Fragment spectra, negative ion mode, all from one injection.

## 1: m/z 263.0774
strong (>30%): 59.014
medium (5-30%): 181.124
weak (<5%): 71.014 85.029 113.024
Ion C10H15O8-, likely [M-H]- of C10H16O8; structure open. Estimated probability 0.80. Collision energy 27.5.
Peak assignments: 113.024 C5H5O3- (C5H10O5 lost); 85.029 C4H5O2- (C6H10O6 lost); 59.014 C2H3O2-

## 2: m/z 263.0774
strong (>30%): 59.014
Ion C10H15O8-, likely [M-H]- of C10H16O8; structure open. Estimated probability 0.92. Collision energy 27.5.
Peak assignments: 59.014 C2H3O2-

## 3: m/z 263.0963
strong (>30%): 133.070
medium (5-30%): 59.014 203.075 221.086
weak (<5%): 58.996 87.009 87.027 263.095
Ion C11H19O5S-, likely [M-H]- of C11H20O5S; structure open. Likely class: Carboxylic acids and derivatives. Estimated probability 0.91. Collision energy 27.5.
Peak assignments: 263.095 precursor; 221.086 C9H17O4S- (C2H2O lost); 203.075 C9H15O3S- (C2H4O2 lost); 133.070 C6H13OS- (C5H6O4 lost); 59.014 C2H3O2-

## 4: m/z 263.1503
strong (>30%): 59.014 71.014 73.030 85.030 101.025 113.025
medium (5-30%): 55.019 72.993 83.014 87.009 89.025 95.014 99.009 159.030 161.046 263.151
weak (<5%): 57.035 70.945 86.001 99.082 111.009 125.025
Ion C12H23O6-, likely [M-H]- of C12H24O6; structure open. Estimated probability 0.98. Collision energy 27.5.
Peak assignments: 263.151 precursor; 161.046 C6H9O5- (C6H14O lost); 113.025 C5H5O3- (C7H18O3 lost); 101.025 C4H5O3- (C8H18O3 lost); 99.082 C6H11O- (C6H12O5 lost); 99.009 C4H3O3- (C8H20O3 lost); 95.014 C5H3O2- (C7H20O4 lost); 89.025 C3H5O3- (C9H18O3 lost); 87.009 C3H3O3- (C9H20O3 lost); 85.030 C4H5O2- (C8H18O4 lost); 83.014 C4H3O2- (C8H20O4 lost); 73.030 C3H5O2- (C9H18O4 lost); 72.993 C2HO3- (C10H22O3 lost); 71.014 C3H3O2- (C9H20O4 lost); 59.014 C2H3O2-; 57.035 C3H5O-; 55.019 C3H3O-

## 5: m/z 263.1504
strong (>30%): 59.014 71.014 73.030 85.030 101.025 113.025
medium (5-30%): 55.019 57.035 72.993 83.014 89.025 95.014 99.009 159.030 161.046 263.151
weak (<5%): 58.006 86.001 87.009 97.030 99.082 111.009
Ion C12H23O6-, likely [M-H]- of C12H24O6; structure open. Estimated probability 0.98. Collision energy 27.5.
Peak assignments: 263.151 precursor; 161.046 C6H9O5- (C6H14O lost); 113.025 C5H5O3- (C7H18O3 lost); 111.009 C5H3O3- (C7H20O3 lost); 101.025 C4H5O3- (C8H18O3 lost); 99.009 C4H3O3- (C8H20O3 lost); 95.014 C5H3O2- (C7H20O4 lost); 89.025 C3H5O3- (C9H18O3 lost); 85.030 C4H5O2- (C8H18O4 lost); 83.014 C4H3O2- (C8H20O4 lost); 73.030 C3H5O2- (C9H18O4 lost); 72.993 C2HO3- (C10H22O3 lost); 71.014 C3H3O2- (C9H20O4 lost); 59.014 C2H3O2-; 57.035 C3H5O-; 55.019 C3H3O-

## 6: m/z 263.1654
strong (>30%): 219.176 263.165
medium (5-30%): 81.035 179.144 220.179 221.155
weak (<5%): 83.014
Ion C16H23O3-, likely [M-H]- of C16H24O3; structure open. Estimated probability 0.98. Collision energy 27.5.
Peak assignments: 263.165 precursor; 221.155 C14H21O2- (C2H2O lost); 219.176 C15H23O- (CO2 lost); 179.144 C12H19O- (C4H4O2 lost); 81.035 C5H5O- (C11H18O2 lost)
Candidates for C16H24O3 [M-H]-, with the chance of each: 4-hydroxy-6-undec-10-enylpyran-2-one, C=CCCCCCCCCCc1cc(O)cc(=O)o1: 15%; CCCCCCCCC=Cc1c(O)cc(O)cc1O (in silico): 4%; none of these: 81%

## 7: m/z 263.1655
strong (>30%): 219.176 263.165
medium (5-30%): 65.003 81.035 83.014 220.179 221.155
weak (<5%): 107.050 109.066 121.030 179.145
Ion C16H23O3-, likely [M-H]- of C16H24O3; structure open. Estimated probability 0.97. Collision energy 27.5.
Peak assignments: 263.165 precursor; 221.155 C14H21O2- (C2H2O lost); 219.176 C15H23O- (CO2 lost); 179.145 C12H19O- (C4H4O2 lost); 121.030 C7H5O2- (C9H18O lost); 83.014 C4H3O2- (C12H20O lost); 81.035 C5H5O- (C11H18O2 lost); 65.003 C4HO- (C12H22O2 lost)
Candidates for C16H24O3 [M-H]-, with the chance of each: 4-hydroxy-6-undec-10-enylpyran-2-one, C=CCCCCCCCCCc1cc(O)cc(=O)o1: 15%; CCCCCCCCC=Cc1c(O)cc(O)cc1O (in silico): 4%; none of these: 81%

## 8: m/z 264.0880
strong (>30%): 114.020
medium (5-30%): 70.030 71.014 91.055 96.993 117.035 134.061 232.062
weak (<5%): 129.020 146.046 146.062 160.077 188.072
Ion C13H14NO5-, likely [M-H]- of C13H15NO5; structure open. Likely class: Carboxylic acids and derivatives. Estimated probability 1.00. Collision energy 27.5.
Peak assignments: 232.062 C12H10NO4- (CH4O lost); 188.072 C11H10NO2- (C2H4O3 lost); 146.046 C5H8NO4- (C8H6O lost); 134.061 C8H8NO- (C5H6O4 lost); 117.035 C8H5O- (C5H9NO4 lost); 114.020 C4H4NO3- (C9H10O2 lost); 96.993 C4HO3- (C9H13NO2 lost); 91.055 C7H7- (C6H7NO5 lost); 71.014 C3H3O2- (C10H11NO3 lost); 70.030 C3H4NO- (C10H10O4 lost)
Candidates for C13H15NO5 [M-H]-, with the chance of each: 4-methoxy-4-oxo-2-[(2-phenylacetyl)amino]butanoic acid, COC(=O)CC(NC(=O)Cc1ccccc1)C(=O)O: 26%; COC(=O)C(CC(=O)O)NC(=O)Cc1ccccc1 (in silico): 7%; none of these: 67%

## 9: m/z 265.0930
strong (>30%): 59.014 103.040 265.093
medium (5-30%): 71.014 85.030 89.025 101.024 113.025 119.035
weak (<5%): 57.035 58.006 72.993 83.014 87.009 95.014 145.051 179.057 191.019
Ion C10H17O8-, likely [M-H]- of C10H18O8; structure open. Likely class: Organooxygen compounds. Estimated probability 0.99. Collision energy 27.5.
Peak assignments: 265.093 precursor; 119.035 C4H7O4- (C6H10O4 lost); 113.025 C5H5O3- (C5H12O5 lost); 103.040 C4H7O3- (C6H10O5 lost); 101.024 C4H5O3- (C6H12O5 lost); 89.025 C3H5O3- (C7H12O5 lost); 85.030 C4H5O2- (C6H12O6 lost); 72.993 C2HO3- (C8H16O5 lost); 71.014 C3H3O2- (C7H14O6 lost); 59.014 C2H3O2-; 57.035 C3H5O-
Candidates for C10H18O8 [M-H]-, with the chance of each: CC(C)(OC1OC(CO)C(O)C(O)C1O)C(=O)O: 23%; none of these: 77%

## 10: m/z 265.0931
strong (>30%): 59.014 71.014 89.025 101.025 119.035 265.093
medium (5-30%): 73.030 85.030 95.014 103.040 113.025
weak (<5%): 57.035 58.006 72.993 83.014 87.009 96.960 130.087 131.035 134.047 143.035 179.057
Level 3: related to the [M-H]- ion of 2-methylidene-4-[(2R,3R,4S,5S,6R)-3,4,5-trihydroxy-6-(hydroxymethyl)oxan-2-yl]oxybutanoic acid, C=C(CCOC1OC(CO)C(O)C(O)C1O)C(=O)O, with -C (-12.0000 Da). Ion C10H17O8-, neutral C10H18O8. Collision energy 27.5.
Peak assignments: 265.093 precursor; 143.035 C6H7O4- (C4H10O4 lost); 131.035 C5H7O4- (C5H10O4 lost); 119.035 C4H7O4- (C6H10O4 lost); 113.025 C5H5O3- (C5H12O5 lost); 103.040 C4H7O3- (C6H10O5 lost); 101.025 C4H5O3- (C6H12O5 lost); 95.014 C5H3O2- (C5H14O6 lost); 89.025 C3H5O3- (C7H12O5 lost); 87.009 C3H3O3- (C7H14O5 lost); 85.030 C4H5O2- (C6H12O6 lost); 83.014 C4H3O2- (C6H14O6 lost); 73.030 C3H5O2- (C7H12O6 lost); 72.993 C2HO3- (C8H16O5 lost); 71.014 C3H3O2- (C7H14O6 lost); 59.014 C2H3O2-; 57.035 C3H5O-

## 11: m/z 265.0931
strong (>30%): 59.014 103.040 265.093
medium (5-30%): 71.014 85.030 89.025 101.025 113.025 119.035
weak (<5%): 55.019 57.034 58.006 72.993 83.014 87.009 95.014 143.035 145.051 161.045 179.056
Ion C10H17O8-, likely [M-H]- of C10H18O8; structure open. Likely class: Organooxygen compounds. Estimated probability 0.99. Collision energy 27.5.
Peak assignments: 265.093 precursor; 119.035 C4H7O4- (C6H10O4 lost); 113.025 C5H5O3- (C5H12O5 lost); 103.040 C4H7O3- (C6H10O5 lost); 101.025 C4H5O3- (C6H12O5 lost); 89.025 C3H5O3- (C7H12O5 lost); 85.030 C4H5O2- (C6H12O6 lost); 83.014 C4H3O2- (C6H14O6 lost); 71.014 C3H3O2- (C7H14O6 lost); 59.014 C2H3O2-; 57.034 C3H5O-
Candidates for C10H18O8 [M-H]-, with the chance of each: CC(C)(OC1OC(CO)C(O)C(O)C1O)C(=O)O: 23%; none of these: 77%

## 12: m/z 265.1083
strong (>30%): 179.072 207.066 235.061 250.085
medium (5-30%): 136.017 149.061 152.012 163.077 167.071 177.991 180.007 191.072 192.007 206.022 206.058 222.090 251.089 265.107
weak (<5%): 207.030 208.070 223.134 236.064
The ion is C14H17O5-. Estimated probability 1.00. Collision energy 27.5.
Peak assignments: 265.107 precursor; 250.085 C13H14O5-•; 235.061 C12H11O5- (C2H6 lost); 222.090 C12H14O4-•; 207.066 C11H11O4- (C3H6O lost); 207.030 C10H7O5- (C4H10 lost); 191.072 C11H11O3- (C3H6O2 lost); 179.072 C10H11O3- (C4H6O2 lost); 167.071 C9H11O3- (C5H6O2 lost); 163.077 C10H11O2- (C4H6O3 lost); 152.012 C7H4O4-•; 149.061 C9H9O2- (C5H8O3 lost)

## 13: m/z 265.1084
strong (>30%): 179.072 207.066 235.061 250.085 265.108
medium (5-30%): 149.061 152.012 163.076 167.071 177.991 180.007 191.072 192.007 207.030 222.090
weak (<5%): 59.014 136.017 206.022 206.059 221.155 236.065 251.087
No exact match. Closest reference: Sinapaldehyde, COc1cc(C=CC=O)cc(OC)c1O ([M-H]- 207.0663), shifted by +58.0419 (+C3H6O). Likely C14H18O5, observed as [M-H]-. The scaffold is a hypothesis. Collision energy 27.5.
Peak assignments: 265.108 precursor; 250.085 C13H14O5-•; 235.061 C12H11O5- (C2H6 lost); 207.066 C11H11O4- (C3H6O lost); 207.030 C10H7O5- (C4H10 lost); 191.072 C11H11O3- (C3H6O2 lost); 179.072 C10H11O3- (C4H6O2 lost); 163.076 C10H11O2- (C4H6O3 lost)

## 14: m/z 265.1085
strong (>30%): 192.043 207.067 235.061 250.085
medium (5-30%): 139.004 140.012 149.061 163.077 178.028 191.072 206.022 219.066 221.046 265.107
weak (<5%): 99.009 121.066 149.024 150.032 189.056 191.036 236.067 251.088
Ion C14H17O5-, likely [M-H]- of C14H18O5; structure open. Estimated probability 0.94. Collision energy 27.5.
Peak assignments: 265.107 precursor; 250.085 C13H14O5-•; 235.061 C12H11O5- (C2H6 lost); 221.046 C11H9O5- (C3H8 lost); 219.066 C12H11O4- (C2H6O lost); 207.067 C11H11O4- (C3H6O lost); 192.043 C10H8O4-•; 191.072 C11H11O3- (C3H6O2 lost); 163.077 C10H11O2- (C4H6O3 lost); 149.061 C9H9O2- (C5H8O3 lost); 121.066 C8H9O- (C6H8O4 lost)

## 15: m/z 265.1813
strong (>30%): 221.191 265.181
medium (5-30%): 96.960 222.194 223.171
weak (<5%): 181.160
Ion C16H25O3-, likely [M-H]- of C16H26O3; structure open. Likely class: Pyrans. Estimated probability 1.00. Collision energy 27.5.
Peak assignments: 265.181 precursor; 223.171 C14H23O2- (C2H2O lost); 221.191 C15H25O- (CO2 lost)
Candidates for C16H26O3 [M-H]-, with the chance of each: 4-hydroxy-6-undecylpyran-2-one, CCCCCCCCCCCc1cc(O)cc(=O)o1: 22%; 4-hydroxy-6-(2-methyldecyl)-pyran-2-one, CCCCCCCCC(C)Cc1cc(O)cc(=O)o1: 17%; none of these: 61%

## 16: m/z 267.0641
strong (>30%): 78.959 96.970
Ion C9H16O7P-, likely [M-H]- of C9H17O7P; structure open. Estimated probability 0.98. Collision energy 27.5.
Peak assignments: 96.970 H2O4P- (C9H14O3 lost); 78.959 O3P- (C9H16O4 lost)

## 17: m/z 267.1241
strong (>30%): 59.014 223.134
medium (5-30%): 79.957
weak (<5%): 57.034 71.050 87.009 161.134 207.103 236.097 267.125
Ion C14H19O5-, likely [M-H]- of C14H20O5; structure open. Estimated probability 0.98. Collision energy 27.5.
Peak assignments: 267.125 precursor; 223.134 C13H19O3- (CO2 lost); 59.014 C2H3O2-

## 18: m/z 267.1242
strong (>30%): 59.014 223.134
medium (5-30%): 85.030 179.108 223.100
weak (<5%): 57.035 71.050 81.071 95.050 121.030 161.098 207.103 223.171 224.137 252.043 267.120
Ion C14H19O5-, likely [M-H]- of C14H20O5; structure open. Estimated probability 0.95. Collision energy 27.5.
Peak assignments: 223.134 C13H19O3- (CO2 lost); 179.108 C11H15O2- (C3H4O3 lost); 85.030 C4H5O2- (C10H14O3 lost); 59.014 C2H3O2-; 57.035 C3H5O-

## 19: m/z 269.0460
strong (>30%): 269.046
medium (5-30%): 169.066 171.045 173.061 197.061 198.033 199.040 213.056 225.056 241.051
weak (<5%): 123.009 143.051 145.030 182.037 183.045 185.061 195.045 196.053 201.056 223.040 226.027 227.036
The ion is C15H9O5-. Estimated probability 1.00. Collision energy 27.5.
Peak assignments: 269.046 precursor; 241.051 C14H9O4- (CO lost); 227.036 C13H7O4- (C2H2O lost); 225.056 C14H9O3- (CO2 lost); 213.056 C13H9O3- (C2O2 lost); 199.040 C12H7O3- (C3H2O2 lost); 197.061 C13H9O2- (C2O3 lost); 196.053 C13H8O2-•; 195.045 C13H7O2- (C2H2O3 lost); 185.061 C12H9O2- (C3O3 lost); 183.045 C12H7O2- (C3H2O3 lost); 171.045 C11H7O2- (C4H2O3 lost); 169.066 C12H9O- (C3O4 lost); 145.030 C9H5O2- (C6H4O3 lost)

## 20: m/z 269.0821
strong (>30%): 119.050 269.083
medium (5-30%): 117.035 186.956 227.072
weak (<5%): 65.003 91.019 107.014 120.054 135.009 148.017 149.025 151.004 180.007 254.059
The ion is C16H13O4-. Estimated probability 1.00. Collision energy 27.5.
Peak assignments: 269.083 precursor; 227.072 C14H11O3- (C2H2O lost); 119.050 C8H7O- (C8H6O3 lost); 117.035 C8H5O- (C8H8O3 lost)

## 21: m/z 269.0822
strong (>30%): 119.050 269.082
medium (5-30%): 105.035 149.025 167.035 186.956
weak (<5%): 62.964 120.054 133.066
The ion is C16H13O4-. Estimated probability 1.00. Collision energy 27.5.
Peak assignments: 269.082 precursor; 167.035 C8H7O4- (C8H6 lost); 149.025 C8H5O3- (C8H8O lost); 119.050 C8H7O- (C8H6O3 lost); 105.035 C7H5O- (C9H8O3 lost)

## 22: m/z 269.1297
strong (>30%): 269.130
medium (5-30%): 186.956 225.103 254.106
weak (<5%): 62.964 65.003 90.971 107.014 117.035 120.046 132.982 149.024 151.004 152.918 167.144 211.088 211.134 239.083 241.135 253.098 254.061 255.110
Ion C16H17N2O2-, likely [M-H]- of C16H18N2O2; structure open. Estimated probability 0.91. Collision energy 27.5.
Peak assignments: 269.130 precursor; 254.106 C15H14N2O2-•; 253.098 C15H13N2O2- (CH4 lost); 241.135 C15H17N2O- (CO lost); 239.083 C14H11N2O2- (C2H6 lost); 225.103 C14H13N2O- (C2H4O lost); 211.088 C13H11N2O- (C3H6O lost); 120.046 C7H6NO- (C9H11NO lost); 117.035 C8H5O- (C8H12N2O lost); 65.003 C4HO-
Candidates for C16H18N2O2 [M-H]-, with the chance of each: CC(C)C=c1c(=O)[nH]c(=Cc2ccccc2)c(=O)n1C: 12%; CC(C)C=c1[nH]c(=O)c(=Cc2ccccc2)n(C)c1=O: 7%; none of these: 81%

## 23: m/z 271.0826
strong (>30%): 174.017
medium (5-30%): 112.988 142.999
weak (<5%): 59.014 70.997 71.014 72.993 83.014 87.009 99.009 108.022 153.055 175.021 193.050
Ion formula probably C12H15O7-. Estimated probability 0.89. Collision energy 27.5.
Peak assignments: 174.017 C6H6O6-•; 153.055 C8H9O3- (C4H6O4 lost); 142.999 C5H3O5- (C7H12O2 lost); 112.988 C4HO4- (C8H14O3 lost); 99.009 C4H3O3- (C8H12O4 lost)

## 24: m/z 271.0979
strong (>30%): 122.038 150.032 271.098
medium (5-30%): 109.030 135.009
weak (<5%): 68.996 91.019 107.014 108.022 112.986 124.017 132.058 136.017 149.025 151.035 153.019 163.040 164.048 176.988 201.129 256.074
The ion is C16H15O4-. Likely class: Linear 1,3-diarylpropanoids. Estimated probability 1.00. Collision energy 27.5.
Peak assignments: 271.098 precursor; 150.032 C8H6O3-•; 149.025 C8H5O3- (C8H10O lost); 122.038 C7H6O2-•; 109.030 C6H5O2- (C10H10O2 lost)

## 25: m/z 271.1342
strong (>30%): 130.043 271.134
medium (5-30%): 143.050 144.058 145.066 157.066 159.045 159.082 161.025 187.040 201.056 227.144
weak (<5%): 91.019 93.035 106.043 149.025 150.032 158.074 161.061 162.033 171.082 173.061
Ion C17H19O3-, likely [M-H]- of C17H20O3; structure open. Estimated probability 0.99. Collision energy 27.5.
Peak assignments: 271.134 precursor; 227.144 C16H19O- (CO2 lost); 201.056 C12H9O3- (C5H10 lost); 187.040 C11H7O3- (C6H12 lost); 173.061 C11H9O2- (C6H10O lost); 171.082 C12H11O- (C5H8O2 lost); 162.033 C9H6O3-•; 161.061 C10H9O2- (C7H10O lost); 161.025 C9H5O3- (C8H14 lost); 159.082 C11H11O- (C6H8O2 lost); 159.045 C10H7O2- (C7H12O lost); 158.074 C11H10O-•; 157.066 C11H9O- (C6H10O2 lost); 150.032 C8H6O3-•; 149.025 C8H5O3- (C9H14 lost); 145.066 C10H9O- (C7H10O2 lost); 144.058 C10H8O-•; 143.050 C10H7O- (C7H12O2 lost); 130.043 C9H6O-•; 106.043 C7H6O-•; 93.035 C6H5O- (C11H14O2 lost)
Candidates for C17H20O3 [M-H]-, with the chance of each: 2-methyl-2-(4-methylpent-3-enyl)chromene-6-carboxylic acid, CC(C)=CCCC1(C)C=Cc2cc(C(=O)O)ccc2O1: 44%; CC(C)=CCCC1(C)C=Cc2c(ccc(C=O)c2O)O1: 9%; none of these: 47%

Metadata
Study organism: Rhynchosia volubilis
Instrument: Q Exactive
Study: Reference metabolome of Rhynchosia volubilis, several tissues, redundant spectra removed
